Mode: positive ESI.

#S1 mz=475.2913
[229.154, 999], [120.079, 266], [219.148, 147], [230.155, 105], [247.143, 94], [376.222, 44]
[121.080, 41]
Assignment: Likely formula C25H38N4O5 ([M+H]+, ion C25H39N4O5+). RT 2.7 min.
Chance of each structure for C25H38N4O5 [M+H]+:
  CCC(C)C(NC(=O)C1CCCN1C(=O)C(Cc1ccccc1)NC(=O)C(N)C(C)C)C(=O)O (in silico), p=0.12
  CC(C)CC(NC(=O)C1CCCN1C(=O)C(Cc1ccccc1)NC(=O)C(N)C(C)C)C(=O)O (in silico), p=0.05
  none of these, p=0.83
Peak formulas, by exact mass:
  m/z 120.079 C8H10N+
  m/z 219.148 C13H19N2O+
  m/z 229.154 C11H21N2O3+
  m/z 247.143 C14H19N2O2+
  m/z 376.222 C20H30N3O4+ (loss of C5H9NO)

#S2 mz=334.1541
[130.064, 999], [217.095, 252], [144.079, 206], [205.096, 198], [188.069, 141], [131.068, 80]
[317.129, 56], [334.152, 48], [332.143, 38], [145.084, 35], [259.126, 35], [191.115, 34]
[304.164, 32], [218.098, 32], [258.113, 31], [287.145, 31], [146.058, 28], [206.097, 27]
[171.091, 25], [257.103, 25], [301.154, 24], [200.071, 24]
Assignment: Level 3: C20H19N3O2 | [M+H]+ | O=C(O)C(Cc1c[nH]c2ccccc12)NCc1c[nH]c2ccccc12 or isomer. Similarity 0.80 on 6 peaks. RT 2.7 min.
Peak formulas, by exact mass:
  m/z 130.064 C9H8N+
  m/z 144.079 C10H10N+
  m/z 188.069 C11H10NO2+
  m/z 205.096 C11H13N2O2+
  m/z 217.095 C12H13N2O2+
  m/z 334.152 C20H20N3O2+ (precursor)

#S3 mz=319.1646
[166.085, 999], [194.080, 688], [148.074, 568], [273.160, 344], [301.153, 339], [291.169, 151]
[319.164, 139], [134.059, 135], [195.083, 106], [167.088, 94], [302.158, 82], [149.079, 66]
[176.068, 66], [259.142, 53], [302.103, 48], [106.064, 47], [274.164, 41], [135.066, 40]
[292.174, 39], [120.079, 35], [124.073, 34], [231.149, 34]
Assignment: Composition C17H23N2O4+; not identified further. RT 2.8 min.
Peak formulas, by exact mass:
  m/z 106.064 C7H8N+
  m/z 134.059 C8H8NO+
  m/z 148.074 C9H10NO+
  m/z 166.085 C9H12NO2+
  m/z 194.080 C10H12NO3+
  m/z 259.142 C15H19N2O2+ (loss of C2H4O2)
  m/z 273.160 C16H21N2O2+ (loss of CH2O2)
  m/z 291.169 C16H23N2O3+ (loss of CO)
  m/z 301.153 C17H21N2O3+ (loss of H2O)
  m/z 319.164 C17H23N2O4+ (precursor)

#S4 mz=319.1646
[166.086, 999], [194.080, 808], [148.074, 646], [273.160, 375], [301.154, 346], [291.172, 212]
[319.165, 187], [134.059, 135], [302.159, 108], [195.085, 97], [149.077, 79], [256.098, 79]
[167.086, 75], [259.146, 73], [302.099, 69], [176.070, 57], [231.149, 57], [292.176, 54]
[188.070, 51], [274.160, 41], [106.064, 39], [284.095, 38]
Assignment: Composition C17H23N2O4+; not identified further. RT 2.8 min.
Peak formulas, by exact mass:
  m/z 134.059 C8H8NO+
  m/z 148.074 C9H10NO+
  m/z 166.086 C9H12NO2+
  m/z 176.070 C10H10NO2+
  m/z 188.070 C11H10NO2+
  m/z 194.080 C10H12NO3+
  m/z 231.149 C14H19N2O+ (loss of C3H4O3)
  m/z 273.160 C16H21N2O2+ (loss of CH2O2)
  m/z 301.154 C17H21N2O3+ (loss of H2O)
  m/z 319.165 C17H23N2O4+ (precursor)

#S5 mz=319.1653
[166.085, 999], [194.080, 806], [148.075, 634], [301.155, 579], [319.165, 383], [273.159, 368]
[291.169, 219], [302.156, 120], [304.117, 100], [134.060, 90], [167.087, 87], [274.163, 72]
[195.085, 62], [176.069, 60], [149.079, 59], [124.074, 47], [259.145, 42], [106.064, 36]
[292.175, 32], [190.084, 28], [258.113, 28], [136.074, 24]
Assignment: Composition C17H23N2O4+; not identified further. RT 2.8 min.
Peak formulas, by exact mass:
  m/z 124.074 C7H10NO+
  m/z 134.060 C8H8NO+
  m/z 148.075 C9H10NO+
  m/z 166.085 C9H12NO2+
  m/z 176.069 C10H10NO2+
  m/z 194.080 C10H12NO3+
  m/z 273.159 C16H21N2O2+ (loss of CH2O2)
  m/z 291.169 C16H23N2O3+ (loss of CO)
  m/z 301.155 C17H21N2O3+ (loss of H2O)
  m/z 319.165 C17H23N2O4+ (precursor)

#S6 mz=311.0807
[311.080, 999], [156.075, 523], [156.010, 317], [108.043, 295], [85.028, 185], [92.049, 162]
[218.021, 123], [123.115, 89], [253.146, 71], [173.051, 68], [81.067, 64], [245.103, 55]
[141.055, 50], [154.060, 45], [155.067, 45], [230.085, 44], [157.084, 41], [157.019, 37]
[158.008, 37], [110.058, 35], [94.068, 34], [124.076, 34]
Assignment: C12H14N4O4S, [M+H]+: Sulfadimethoxine or an isomer (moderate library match). c1(N)ccc(S(=O)(=O)Nc2cc(OC)nc(OC)n2)cc1 Alternative with the same formula: Sulfadoxine (COc1ncnc(NS(=O)(=O)c2ccc(N)cc2)c1OC). Class: Benzenoids > Benzene and substituted derivatives. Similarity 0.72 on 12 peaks. RT 2.9 min.
Peak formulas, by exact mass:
  m/z 92.049 C6H6N+
  m/z 108.043 C6H6NO+
  m/z 154.060 C6H8N3O2+
  m/z 156.010 C6H6NO2S+
  m/z 156.075 C6H10N3O2+
  m/z 218.021 C6H8N3O4S+ (loss of C6H7N)
  m/z 245.103 C12H13N4O2+ (loss of H2O2S)
  m/z 311.080 C12H15N4O4S+ (precursor)

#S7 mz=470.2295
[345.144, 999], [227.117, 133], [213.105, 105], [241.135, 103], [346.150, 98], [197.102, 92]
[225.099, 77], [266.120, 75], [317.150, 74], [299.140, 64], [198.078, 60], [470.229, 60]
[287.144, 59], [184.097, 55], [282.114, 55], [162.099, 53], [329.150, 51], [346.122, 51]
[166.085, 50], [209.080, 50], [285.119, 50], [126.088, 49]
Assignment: Unknown. RT 3.0 min.

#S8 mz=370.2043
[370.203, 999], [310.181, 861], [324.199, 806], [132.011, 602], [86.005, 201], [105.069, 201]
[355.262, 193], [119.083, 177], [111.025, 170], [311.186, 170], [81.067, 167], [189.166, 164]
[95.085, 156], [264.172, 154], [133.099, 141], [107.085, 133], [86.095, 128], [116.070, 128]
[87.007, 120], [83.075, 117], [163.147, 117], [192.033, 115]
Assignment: Likely formula C19H31NO4S ([M+H]+, ion C19H32NO4S+). RT 3.4 min.
Peak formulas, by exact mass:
  m/z 86.005 C3H4NS+
  m/z 86.095 C5H12N+
  m/z 87.007 C3H3O3+
  m/z 95.085 C7H11+
  m/z 105.069 C8H9+
  m/z 107.085 C8H11+
  m/z 111.025 C6H7S+
  m/z 116.070 C5H10NO2+
  m/z 132.011 C4H6NO2S+
  m/z 163.147 C12H19+
  m/z 189.166 C11H25S+
  m/z 264.172 C19H22N+
  m/z 310.181 C17H28NO2S+ (loss of C2H4O2)
  m/z 324.199 C18H30NO2S+ (loss of CH2O2)
  m/z 370.203 C19H32NO4S+ (precursor)

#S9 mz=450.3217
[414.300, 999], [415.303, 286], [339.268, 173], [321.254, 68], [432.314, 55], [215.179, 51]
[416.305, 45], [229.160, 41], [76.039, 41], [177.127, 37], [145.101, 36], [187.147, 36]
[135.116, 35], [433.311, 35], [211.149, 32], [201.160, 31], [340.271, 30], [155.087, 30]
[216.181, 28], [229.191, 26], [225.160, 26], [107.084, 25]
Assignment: Tentative: Glycoursodeoxycholic acid (C26H43NO5, [M+H]+), CC(CCC(=O)NCC(=O)O)C1CCC2C3C(O)CC4CC(O)CCC4(C)C3CCC12C, or a close isomer. Could also be glycodeoxycholic acid (CC(CCC(=O)NCC(=O)O)C1CCC2C3CCC4CC(O)CCC4(C)C3CC(O)C12C). (Steroids and steroid derivatives). RT 3.7 min.
Peak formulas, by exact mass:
  m/z 135.116 C10H15+
  m/z 177.127 C12H17O+
  m/z 187.147 C14H19+
  m/z 215.179 C16H23+
  m/z 321.254 C24H33+
  m/z 339.268 C24H35O+
  m/z 414.300 C26H40NO3+ (loss of 2 H2O)

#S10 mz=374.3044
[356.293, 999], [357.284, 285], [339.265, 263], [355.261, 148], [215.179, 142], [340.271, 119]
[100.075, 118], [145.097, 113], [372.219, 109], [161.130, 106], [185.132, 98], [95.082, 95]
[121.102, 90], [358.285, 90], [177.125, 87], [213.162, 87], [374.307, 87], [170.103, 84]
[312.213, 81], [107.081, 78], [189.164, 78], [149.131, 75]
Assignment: Composition C24H40NO2+; not identified further. Likely class: Steroids and steroid derivatives. RT 3.7 min.
Chance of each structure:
  CC(CCC(N)=O)C1CCC2C3CC=C4CC(O)CCC4(C)C3CCC12C as [M+H]+, p=0.39
  CC(CCC(N)=O)C1CCC2C3=CCC4CC(O)CCC4(C)C3CCC21C as [M+H]+, p=0.22
  CC(CCC(N)=O)C1CCC2C3CCC4CC(O)CCC4(C)C3CC(O)C12C as [M+H-H2O]+, p=0.07
  none of these, p=0.32
Peak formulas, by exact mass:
  m/z 100.075 C5H10NO+
  m/z 149.131 C11H17+
  m/z 161.130 C12H17+
  m/z 185.132 C14H17+
  m/z 213.162 C16H21+
  m/z 215.179 C16H23+
  m/z 339.265 C24H35O+ (loss of H2O + NH3)
  m/z 356.293 C24H38NO+ (loss of H2O)
  m/z 374.307 C24H40NO2+ (precursor)

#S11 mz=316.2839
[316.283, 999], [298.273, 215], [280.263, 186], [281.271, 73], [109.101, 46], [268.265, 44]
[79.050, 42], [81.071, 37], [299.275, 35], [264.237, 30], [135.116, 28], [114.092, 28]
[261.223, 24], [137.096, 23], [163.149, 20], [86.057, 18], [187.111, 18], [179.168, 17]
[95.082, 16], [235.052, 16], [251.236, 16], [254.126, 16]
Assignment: Composition C18H38NO3+; not identified further. RT 3.9 min.
Peak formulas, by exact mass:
  m/z 109.101 C8H13+
  m/z 114.092 C6H12NO+
  m/z 135.116 C10H15+
  m/z 137.096 C9H13O+
  m/z 251.236 C17H31O+ (loss of CH7NO2)
  m/z 280.263 C18H34NO+ (loss of 2 H2O)
  m/z 298.273 C18H36NO2+ (loss of H2O)
  m/z 316.283 C18H38NO3+ (precursor)

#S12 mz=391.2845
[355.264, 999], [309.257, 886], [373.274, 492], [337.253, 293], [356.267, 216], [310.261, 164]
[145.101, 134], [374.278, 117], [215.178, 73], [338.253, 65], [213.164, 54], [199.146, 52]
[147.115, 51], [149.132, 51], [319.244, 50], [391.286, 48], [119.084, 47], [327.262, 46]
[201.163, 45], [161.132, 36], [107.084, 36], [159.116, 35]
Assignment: Putatively 12-Ketolithocholic acid (C24H38O4, [M+H]+): CC(CCC(=O)O)C1CCC2C3CCC4CC(O)CCC4(C)C3CC(=O)C12C. (Steroids and steroid derivatives). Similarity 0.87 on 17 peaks. RT 3.9 min.
Peak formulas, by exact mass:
  m/z 145.101 C11H13+
  m/z 149.132 C11H17+
  m/z 161.132 C12H17+
  m/z 199.146 C15H19+
  m/z 201.163 C15H21+
  m/z 213.164 C16H21+
  m/z 215.178 C16H23+
  m/z 309.257 C23H33+ (loss of CH6O4)
  m/z 373.274 C24H37O3+ (loss of H2O)
  m/z 391.286 C24H39O4+ (precursor)

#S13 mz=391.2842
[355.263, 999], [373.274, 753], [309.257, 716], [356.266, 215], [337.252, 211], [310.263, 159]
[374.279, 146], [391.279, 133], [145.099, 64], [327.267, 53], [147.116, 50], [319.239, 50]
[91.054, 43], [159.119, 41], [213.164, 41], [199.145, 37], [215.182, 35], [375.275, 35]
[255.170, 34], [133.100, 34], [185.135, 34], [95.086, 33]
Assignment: [M+H]+ of 12-Ketolithocholic acid (C24H38O4); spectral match. CC(CCC(=O)O)C1CCC2C3CCC4CC(O)CCC4(C)C3CC(=O)C12C. (Lipids and lipid-like molecules / Steroids and steroid derivatives). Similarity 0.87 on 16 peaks. RT 3.9 min.
Peak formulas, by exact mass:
  m/z 145.099 C11H13+
  m/z 309.257 C23H33+ (loss of CH6O4)
  m/z 319.239 C24H31+ (loss of H8O4)
  m/z 327.267 C23H35O+ (loss of CH2O2 + H2O)
  m/z 337.252 C24H33O+ (loss of 3 H2O)
  m/z 355.263 C24H35O2+ (loss of 2 H2O)
  m/z 373.274 C24H37O3+ (loss of H2O)
  m/z 391.279 C24H39O4+ (precursor)

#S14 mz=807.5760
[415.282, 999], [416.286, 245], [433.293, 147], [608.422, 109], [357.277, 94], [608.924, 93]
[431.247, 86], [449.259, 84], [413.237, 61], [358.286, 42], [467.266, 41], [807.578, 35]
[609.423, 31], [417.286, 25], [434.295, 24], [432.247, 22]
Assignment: Composition C48H80NaO8+; not identified further. Likely class: Steroids and steroid derivatives. RT 4.2 min.
Peak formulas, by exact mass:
  m/z 357.277 C24H37O2+
  m/z 433.293 C26H41O5+
  m/z 807.578 C48H80NaO8+ (precursor)

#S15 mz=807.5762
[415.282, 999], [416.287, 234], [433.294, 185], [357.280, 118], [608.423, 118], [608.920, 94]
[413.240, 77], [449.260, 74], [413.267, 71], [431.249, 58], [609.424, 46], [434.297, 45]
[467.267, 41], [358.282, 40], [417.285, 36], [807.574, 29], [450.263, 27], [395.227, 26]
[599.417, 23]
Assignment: Composition C48H80NaO8+; not identified further. Likely class: Steroids and steroid derivatives. RT 4.2 min.
Peak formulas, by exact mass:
  m/z 413.267 C26H37O4+
  m/z 433.294 C26H41O5+
  m/z 807.574 C48H80NaO8+ (precursor)

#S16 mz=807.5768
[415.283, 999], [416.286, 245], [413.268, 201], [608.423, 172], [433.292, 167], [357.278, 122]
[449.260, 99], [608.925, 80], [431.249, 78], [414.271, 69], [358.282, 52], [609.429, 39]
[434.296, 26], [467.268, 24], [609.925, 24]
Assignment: Composition C48H80NaO8+; not identified further. Likely class: Steroids and steroid derivatives. RT 4.2 min.
Peak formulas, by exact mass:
  m/z 357.278 C24H37O2+
  m/z 413.268 C26H37O4+
  m/z 415.283 C26H39O4+

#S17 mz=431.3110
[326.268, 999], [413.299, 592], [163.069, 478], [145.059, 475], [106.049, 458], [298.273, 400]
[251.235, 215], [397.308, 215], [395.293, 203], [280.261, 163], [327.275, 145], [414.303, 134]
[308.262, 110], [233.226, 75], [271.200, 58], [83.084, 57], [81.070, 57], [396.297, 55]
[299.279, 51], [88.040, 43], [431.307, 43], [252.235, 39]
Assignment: Likely formula C22H42N2O6 ([M+H]+, ion C22H43N2O6+). Likely class: Carboxylic acids and derivatives. RT 4.8 min.
Chance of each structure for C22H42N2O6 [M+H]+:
  N-3-hydroxy-13-methyl-hexadecanoyl glycyl-serine, CC(C)CCCCCCCCCCCC(O)CC(=O)NCC(=O)NC(CO)C(=O)O, p=0.46
  CCCCCCCCCCCCCCC(O)CC(=O)NCC(=O)NC(CO)C(=O)O (in silico), p=0.04
  none of these, p=0.50
Peak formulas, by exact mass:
  m/z 81.070 C6H9+
  m/z 83.084 C6H11+
  m/z 88.040 C3H6NO2+
  m/z 106.049 C3H8NO3+
  m/z 145.059 C5H9N2O3+
  m/z 163.069 C5H11N2O4+
  m/z 233.226 C17H29+
  m/z 251.235 C17H31O+
  m/z 271.200 C14H27N2O3+
  m/z 280.261 C18H34NO+
  m/z 298.273 C18H36NO2+
  m/z 326.268 C19H36NO3+
  m/z 413.299 C22H41N2O5+ (loss of H2O)
  m/z 431.307 C22H43N2O6+ (precursor)

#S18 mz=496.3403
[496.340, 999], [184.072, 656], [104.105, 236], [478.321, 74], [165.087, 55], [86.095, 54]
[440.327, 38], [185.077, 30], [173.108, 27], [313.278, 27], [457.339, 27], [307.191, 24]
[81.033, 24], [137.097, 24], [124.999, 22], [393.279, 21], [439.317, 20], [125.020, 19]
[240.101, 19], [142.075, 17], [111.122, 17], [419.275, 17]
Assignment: Composition C24H51NO7P+; not identified further. Likely class: Glycerophospholipids. RT 4.8 min.
Peak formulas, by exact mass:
  m/z 184.072 C5H15NO4P+
  m/z 496.340 C24H51NO7P+ (precursor)

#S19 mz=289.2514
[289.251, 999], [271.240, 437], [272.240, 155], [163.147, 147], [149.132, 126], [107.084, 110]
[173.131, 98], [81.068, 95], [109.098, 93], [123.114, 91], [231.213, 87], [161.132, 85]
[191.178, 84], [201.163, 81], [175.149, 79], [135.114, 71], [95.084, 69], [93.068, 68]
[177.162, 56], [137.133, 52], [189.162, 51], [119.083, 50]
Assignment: Composition C20H33O+; not identified further. Likely class: Prenol lipids. RT 4.9 min.
Peak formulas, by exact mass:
  m/z 95.084 C7H11+
  m/z 137.133 C10H17+
  m/z 149.132 C11H17+
  m/z 161.132 C12H17+
  m/z 163.147 C12H19+
  m/z 173.131 C13H17+
  m/z 177.162 C13H21+
  m/z 189.162 C14H21+
  m/z 191.178 C14H23+ (loss of C6H10O)
  m/z 201.163 C15H21+ (loss of C5H12O)
  m/z 271.240 C20H31+ (loss of H2O)
  m/z 289.251 C20H33O+ (precursor)

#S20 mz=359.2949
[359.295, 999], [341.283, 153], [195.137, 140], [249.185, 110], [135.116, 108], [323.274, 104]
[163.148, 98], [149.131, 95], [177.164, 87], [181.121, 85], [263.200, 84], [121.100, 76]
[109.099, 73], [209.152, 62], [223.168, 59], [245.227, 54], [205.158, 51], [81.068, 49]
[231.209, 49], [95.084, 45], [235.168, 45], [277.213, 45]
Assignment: Putatively Lithocholic acid (C24H40O3, [M+H-H2O]+): CC(CCC(=O)O)C1CCC2C3CCC4CC(O)CCC4(C)C3CCC12C. Class: Steroids and steroid derivatives. RT 5.1 min.
Peak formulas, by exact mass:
  m/z 95.084 C7H11+
  m/z 121.100 C9H13+
  m/z 135.116 C10H15+
  m/z 149.131 C11H17+
  m/z 163.148 C12H19+
  m/z 177.164 C13H21+
  m/z 181.121 C11H17O2+
  m/z 195.137 C12H19O2+
  m/z 205.158 C14H21O+
  m/z 209.152 C13H21O2+
  m/z 223.168 C14H23O2+
  m/z 231.209 C17H27+
  m/z 235.168 C15H23O2+
  m/z 249.185 C16H25O2+
  m/z 263.200 C17H27O2+ (loss of C7H12)
  m/z 277.213 C18H29O2+ (loss of C6H10)
  m/z 323.274 C24H35+ (loss of 2 H2O)
  m/z 341.283 C24H37O+ (loss of H2O)
  m/z 359.295 C24H39O2+ (precursor)

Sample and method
Species: Homo sapiens
Mass spectrometer: maXis
Sample metadata: extract: methanol-water (1:1); clinical group: healthy; method: reverse phase C18, ESI positive, maXis II; material: feces
Project: twin study
Accession: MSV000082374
